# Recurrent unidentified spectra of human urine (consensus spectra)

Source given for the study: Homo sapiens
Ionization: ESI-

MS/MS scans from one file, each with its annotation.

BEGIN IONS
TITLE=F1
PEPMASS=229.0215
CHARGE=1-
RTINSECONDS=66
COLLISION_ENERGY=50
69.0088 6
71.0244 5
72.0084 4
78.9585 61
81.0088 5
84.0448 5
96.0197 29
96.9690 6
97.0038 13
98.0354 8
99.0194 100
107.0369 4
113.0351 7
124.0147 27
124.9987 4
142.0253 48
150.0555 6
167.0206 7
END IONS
C6H5N4O6-; most likely C6H6N4O6 as [M-H]-. No structure assigned.
Annotated peaks: m/z 69.0088 C2HN2O- (C4H4N2O5 lost); m/z 71.0244 C2H3N2O- (C4H2N2O5 lost); m/z 81.0088 C3HN2O- (C3H4N2O5 lost); m/z 96.0197 C3H2N3O- (C3H3NO5 lost); m/z 97.0038 C3HN2O2- (C3H4N2O4 lost); m/z 98.0354 C3H4N3O- (C3HNO5 lost); m/z 99.0194 C3H3N2O2- (C3H2N2O4 lost); m/z 113.0351 C4H5N2O2- (C2N2O4 lost); m/z 124.0147 C4H2N3O2- (C2H3NO4 lost); m/z 124.9987 C4HN2O3- (C2H4N2O3 lost); m/z 142.0253 C4H4N3O3- (C2HNO3 lost); m/z 167.0206 C5H3N4O3- (CH2O3 lost)

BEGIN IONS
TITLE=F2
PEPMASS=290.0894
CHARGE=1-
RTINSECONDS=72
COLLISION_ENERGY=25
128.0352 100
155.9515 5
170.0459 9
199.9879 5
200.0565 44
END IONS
C11H16NO8-; most likely C11H17NO8 as [M-H]-. No structure assigned. Class: Carboxylic acids and derivatives.
Structure candidates for C11H17NO8 [M-H]-, most likely first: 30% N-Fructosyl pyroglutamate, O=C(O)C1CCC(=O)N1CC1(O)OC(CO)C(O)C1O; 17% O=C(O)C1CCC(=O)N1CC1(O)OCC(O)C(O)C1O; 5% O=C(CN1C(=O)CCC1C(=O)O)C(O)C(O)C(O)CO; 48% something else
Annotated peaks: m/z 128.0352 C5H6NO3- (C6H10O5 lost); m/z 170.0459 C7H8NO4- (C4H8O4 lost); m/z 200.0565 C8H10NO5- (C3H6O3 lost)

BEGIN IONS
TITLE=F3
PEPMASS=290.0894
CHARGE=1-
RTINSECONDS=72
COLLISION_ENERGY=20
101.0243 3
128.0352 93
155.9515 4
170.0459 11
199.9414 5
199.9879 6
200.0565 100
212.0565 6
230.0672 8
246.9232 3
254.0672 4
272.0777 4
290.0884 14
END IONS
C11H16NO8-; most likely C11H17NO8 as [M-H]-. No structure assigned. Class: Carboxylic acids and derivatives.
Structure candidates for C11H17NO8 [M-H]-, most likely first: 30% N-Fructosyl pyroglutamate, O=C(O)C1CCC(=O)N1CC1(O)OC(CO)C(O)C1O; 17% O=C(O)C1CCC(=O)N1CC1(O)OCC(O)C(O)C1O; 5% O=C(CN1C(=O)CCC1C(=O)O)C(O)C(O)C(O)CO; 48% something else
Annotated peaks: m/z 128.0352 C5H6NO3- (C6H10O5 lost); m/z 170.0459 C7H8NO4- (C4H8O4 lost); m/z 200.0565 C8H10NO5- (C3H6O3 lost); m/z 212.0565 C9H10NO5- (C2H6O3 lost); m/z 230.0672 C9H12NO6- (C2H4O2 lost); m/z 254.0672 C11H12NO6- (2 H2O lost); m/z 290.0884 C11H16NO8- (precursor)

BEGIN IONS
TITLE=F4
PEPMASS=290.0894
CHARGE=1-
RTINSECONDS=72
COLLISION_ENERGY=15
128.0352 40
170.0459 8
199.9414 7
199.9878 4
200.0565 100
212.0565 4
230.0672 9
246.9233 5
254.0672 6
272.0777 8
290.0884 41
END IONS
C11H16NO8-; most likely C11H17NO8 as [M-H]-. No structure assigned. Class: Carboxylic acids and derivatives.
Structure candidates for C11H17NO8 [M-H]-, most likely first: 30% N-Fructosyl pyroglutamate, O=C(O)C1CCC(=O)N1CC1(O)OC(CO)C(O)C1O; 17% O=C(O)C1CCC(=O)N1CC1(O)OCC(O)C(O)C1O; 5% O=C(CN1C(=O)CCC1C(=O)O)C(O)C(O)C(O)CO; 48% something else
Annotated peaks: m/z 128.0352 C5H6NO3- (C6H10O5 lost); m/z 170.0459 C7H8NO4- (C4H8O4 lost); m/z 200.0565 C8H10NO5- (C3H6O3 lost); m/z 212.0565 C9H10NO5- (C2H6O3 lost); m/z 230.0672 C9H12NO6- (C2H4O2 lost); m/z 254.0672 C11H12NO6- (2 H2O lost); m/z 272.0777 C11H14NO7- (H2O lost); m/z 290.0884 C11H16NO8- (precursor)

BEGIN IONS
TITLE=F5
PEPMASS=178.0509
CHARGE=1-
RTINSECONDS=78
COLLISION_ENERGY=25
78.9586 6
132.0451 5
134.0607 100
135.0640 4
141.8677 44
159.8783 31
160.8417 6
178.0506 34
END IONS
The ion is C9H8NO3-.
Annotated peaks: m/z 132.0451 C8H6NO- (CH2O2 lost); m/z 134.0607 C8H8NO- (CO2 lost); m/z 178.0506 C9H8NO3- (precursor)

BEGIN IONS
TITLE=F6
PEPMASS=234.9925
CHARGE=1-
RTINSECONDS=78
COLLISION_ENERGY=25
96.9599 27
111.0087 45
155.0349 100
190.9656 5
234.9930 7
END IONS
C7H7O7S-; most likely C7H8O7S as [M-H]-. No structure assigned.
Annotated peaks: m/z 96.9599 HO4S- (C7H6O3 lost); m/z 111.0087 C5H3O3- (C2H4O4S lost); m/z 155.0349 C7H7O4- (SO3 lost); m/z 190.9656 C5H3O6S- (C2H4O lost); m/z 234.9930 C7H7O7S- (precursor)

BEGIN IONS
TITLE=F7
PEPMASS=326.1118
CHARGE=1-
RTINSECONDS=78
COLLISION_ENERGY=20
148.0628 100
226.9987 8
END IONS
The ion is C12H16N5O6-. Class: Purine nucleosides.
Annotated peaks: m/z 148.0628 C6H6N5- (C6H10O6 lost)

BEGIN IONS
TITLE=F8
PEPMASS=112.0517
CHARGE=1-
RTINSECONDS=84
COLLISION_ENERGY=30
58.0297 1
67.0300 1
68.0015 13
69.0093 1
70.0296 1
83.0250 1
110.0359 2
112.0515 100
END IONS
C4H6N3O-; most likely C4H7N3O as [M-H]-. No structure assigned.
Structure candidates for C4H7N3O [M-H]-, most likely first: 33% Creatinine, CN1CC(=O)NC1=N; 20% 3-cyano-1,1-dimethylurea, CN(C)C(=O)NC#N; 47% something else
Annotated peaks: m/z 58.0297 C2H4NO- (C2H2N2 lost); m/z 67.0300 C3H3N2- (CH3NO lost); m/z 68.0015 C2N2O-•; m/z 69.0093 C2HN2O- (C2H5N lost); m/z 70.0296 C3H4NO- (CH2N2 lost); m/z 83.0250 C3H3N2O- (CH3N lost); m/z 112.0515 C4H6N3O- (precursor)

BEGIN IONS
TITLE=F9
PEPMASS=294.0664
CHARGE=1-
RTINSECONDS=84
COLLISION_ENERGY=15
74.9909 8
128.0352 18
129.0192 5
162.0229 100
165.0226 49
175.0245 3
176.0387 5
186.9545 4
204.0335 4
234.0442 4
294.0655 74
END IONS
C10H16NO7S-; most likely C10H17NO7S as [M-H]-. No structure assigned. Class: Carboxylic acids and derivatives.
Annotated peaks: m/z 74.9909 C2H3OS-; m/z 128.0352 C5H6NO3- (C5H10O4S lost); m/z 129.0192 C5H5O4- (C5H11NO3S lost); m/z 162.0229 C5H8NO3S- (C5H8O4 lost); m/z 165.0226 C5H9O4S- (C5H7NO3 lost); m/z 176.0387 C6H10NO3S- (C4H6O4 lost); m/z 234.0442 C8H12NO5S- (C2H4O2 lost); m/z 294.0655 C10H16NO7S- (precursor)

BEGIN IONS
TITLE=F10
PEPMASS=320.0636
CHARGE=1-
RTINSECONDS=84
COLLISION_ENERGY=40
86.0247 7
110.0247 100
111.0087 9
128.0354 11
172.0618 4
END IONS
C11H14NO10-; most likely C11H15NO10 as [M-H]-. No structure assigned. Class: Carboxylic acids and derivatives.
Structure candidates for C11H15NO10 [M-H]-, most likely first: 47% O=C(O)CCC(NC(=O)CC(O)(CC(=O)O)C(=O)O)C(=O)O; 30% O=C(O)CCC(NC(=O)C(O)(CC(=O)O)CC(=O)O)C(=O)O; 23% something else
Annotated peaks: m/z 86.0247 C3H4NO2-; m/z 110.0247 C5H4NO2-; m/z 111.0087 C5H3O3-; m/z 128.0354 C5H6NO3- (C6H8O7 lost); m/z 172.0618 C7H10NO4- (C4H4O6 lost)

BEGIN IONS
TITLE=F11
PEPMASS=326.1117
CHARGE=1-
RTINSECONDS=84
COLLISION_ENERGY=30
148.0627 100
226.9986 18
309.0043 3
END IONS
The ion is C12H16N5O6-. Class: Purine nucleosides.

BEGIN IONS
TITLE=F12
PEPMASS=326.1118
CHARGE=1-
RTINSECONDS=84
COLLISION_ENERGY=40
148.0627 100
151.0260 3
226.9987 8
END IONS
The ion is C12H16N5O6-. Class: Purine nucleosides.

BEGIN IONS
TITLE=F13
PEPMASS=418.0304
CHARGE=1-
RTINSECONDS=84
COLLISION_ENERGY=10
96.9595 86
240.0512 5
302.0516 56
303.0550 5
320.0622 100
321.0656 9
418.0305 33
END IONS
The ion is C11H16NO14S-. Class: Carboxylic acids and derivatives.
Annotated peaks: m/z 96.9595 HO4S-; m/z 240.0512 C10H10NO6- (CH6O8S lost); m/z 320.0622 C11H14NO10- (H2O4S lost); m/z 418.0305 C11H16NO14S- (precursor)

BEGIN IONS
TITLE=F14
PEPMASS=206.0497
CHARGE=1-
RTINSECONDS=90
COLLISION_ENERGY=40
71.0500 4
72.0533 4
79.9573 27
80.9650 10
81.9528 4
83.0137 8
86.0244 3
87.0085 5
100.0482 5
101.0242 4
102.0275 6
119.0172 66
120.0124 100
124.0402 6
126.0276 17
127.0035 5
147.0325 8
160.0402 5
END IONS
C7H12NO4S-; most likely C7H13NO4S as [M-H]-. No structure assigned. Class: Carboxylic acids and derivatives.
Structure candidates for C7H13NO4S [M-H]-, most likely first: 18% Isobuteine, CC(CSCC(N)C(=O)O)C(=O)O; 3% 3-(2-amino-2-carboxyethyl)sulfanylbutanoic acid, CC(CC(=O)O)SCC(N)C(=O)O; 79% something else
Annotated peaks: m/z 80.9650 HO3S- (C7H11NO lost); m/z 83.0137 C4H3O2- (C3H9NO2S lost); m/z 87.0085 C3H3O3- (C4H9NOS lost); m/z 101.0242 C4H5O3- (C3H7NOS lost); m/z 119.0172 C4H7O2S- (C3H5NO2 lost); m/z 120.0124 C3H6NO2S- (C4H6O2 lost); m/z 124.0402 C6H6NO2- (CH6O2S lost); m/z 127.0035 C5H3O4- (C2H9NS lost)

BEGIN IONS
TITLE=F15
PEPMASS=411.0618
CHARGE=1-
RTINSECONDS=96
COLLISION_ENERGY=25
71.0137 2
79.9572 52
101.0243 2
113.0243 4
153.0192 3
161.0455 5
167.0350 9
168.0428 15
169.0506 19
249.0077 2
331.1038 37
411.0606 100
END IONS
The ion is C14H19O12S-. Class: Organooxygen compounds.
Annotated peaks: m/z 113.0243 C5H5O3-; m/z 153.0192 C7H5O4-; m/z 161.0455 C6H9O5-; m/z 167.0350 C8H7O4-; m/z 168.0428 C8H8O4-•; m/z 169.0506 C8H9O4-; m/z 249.0077 C8H9O7S- (C6H10O5 lost); m/z 331.1038 C14H19O9- (SO3 lost); m/z 411.0606 C14H19O12S- (precursor)

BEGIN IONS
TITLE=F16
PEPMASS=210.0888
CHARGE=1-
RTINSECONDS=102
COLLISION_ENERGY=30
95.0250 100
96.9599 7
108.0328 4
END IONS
C9H12N3O3-; most likely C9H13N3O3 as [M-H]-. No structure assigned. Class: Carboxylic acids and derivatives.
Annotated peaks: m/z 95.0250 C4H3N2O- (C5H9NO2 lost)

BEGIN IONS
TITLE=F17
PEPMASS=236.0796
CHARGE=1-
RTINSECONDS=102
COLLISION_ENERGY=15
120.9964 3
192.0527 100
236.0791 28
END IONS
The ion is C9H10N5O3-. Class: Pteridines and derivatives.
Annotated peaks: m/z 192.0527 C7H6N5O2- (C2H4O lost); m/z 236.0791 C9H10N5O3- (precursor)

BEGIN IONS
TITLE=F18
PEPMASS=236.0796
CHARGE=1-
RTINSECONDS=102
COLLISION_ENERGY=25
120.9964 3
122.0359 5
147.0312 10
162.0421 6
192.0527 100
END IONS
The ion is C9H10N5O3-. Class: Pteridines and derivatives.
Annotated peaks: m/z 122.0359 C5H4N3O- (C4H6N2O2 lost); m/z 162.0421 C6H4N5O- (C3H6O2 lost); m/z 192.0527 C7H6N5O2- (C2H4O lost)

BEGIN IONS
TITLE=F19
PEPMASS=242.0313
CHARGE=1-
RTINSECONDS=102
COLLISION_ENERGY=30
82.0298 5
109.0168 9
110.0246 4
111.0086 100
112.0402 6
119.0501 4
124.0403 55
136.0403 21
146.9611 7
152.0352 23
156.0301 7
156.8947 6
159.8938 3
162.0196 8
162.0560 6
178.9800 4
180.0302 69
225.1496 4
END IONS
C9H8NO7-; most likely C9H9NO7 as [M-H]-. No structure assigned. Class: Carboxylic acids and derivatives.
Annotated peaks: m/z 82.0298 C4H4NO- (C5H4O6 lost); m/z 110.0246 C5H4NO2- (C4H4O5 lost); m/z 111.0086 C5H3O3- (C4H5NO4 lost); m/z 112.0402 C5H6NO2- (C4H2O5 lost); m/z 124.0403 C6H6NO2- (C3H2O5 lost); m/z 136.0403 C7H6NO2- (C2H2O5 lost); m/z 152.0352 C7H6NO3- (C2H2O4 lost); m/z 156.0301 C6H6NO4- (C3H2O3 lost); m/z 180.0302 C8H6NO4- (CH2O3 lost)

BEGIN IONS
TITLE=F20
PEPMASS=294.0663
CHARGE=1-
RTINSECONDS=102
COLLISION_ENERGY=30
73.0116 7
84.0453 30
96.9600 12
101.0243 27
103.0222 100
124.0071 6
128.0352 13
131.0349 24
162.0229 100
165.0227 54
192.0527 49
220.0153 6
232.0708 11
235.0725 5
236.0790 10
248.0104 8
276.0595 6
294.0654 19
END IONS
The ion is C10H16NO7S-. Class: Carboxylic acids and derivatives.
Annotated peaks: m/z 73.0116 C3H5S-; m/z 84.0453 C4H6NO-; m/z 96.9600 HO4S- (C10H15NO3 lost); m/z 101.0243 C4H5O3- (C6H11NO4S lost); m/z 103.0222 C4H7OS- (C6H9NO6 lost); m/z 124.0071 C2H6NO3S- (C8H10O4 lost); m/z 128.0352 C5H6NO3- (C5H10O4S lost); m/z 131.0349 C5H7O4- (C5H9NO3S lost); m/z 162.0229 C5H8NO3S- (C5H8O4 lost); m/z 165.0227 C5H9O4S- (C5H7NO3 lost); m/z 192.0527 C6H10NO6- (C4H6OS lost); m/z 236.0790 C8H14NO7- (C2H2S lost); m/z 294.0654 C10H16NO7S- (precursor)
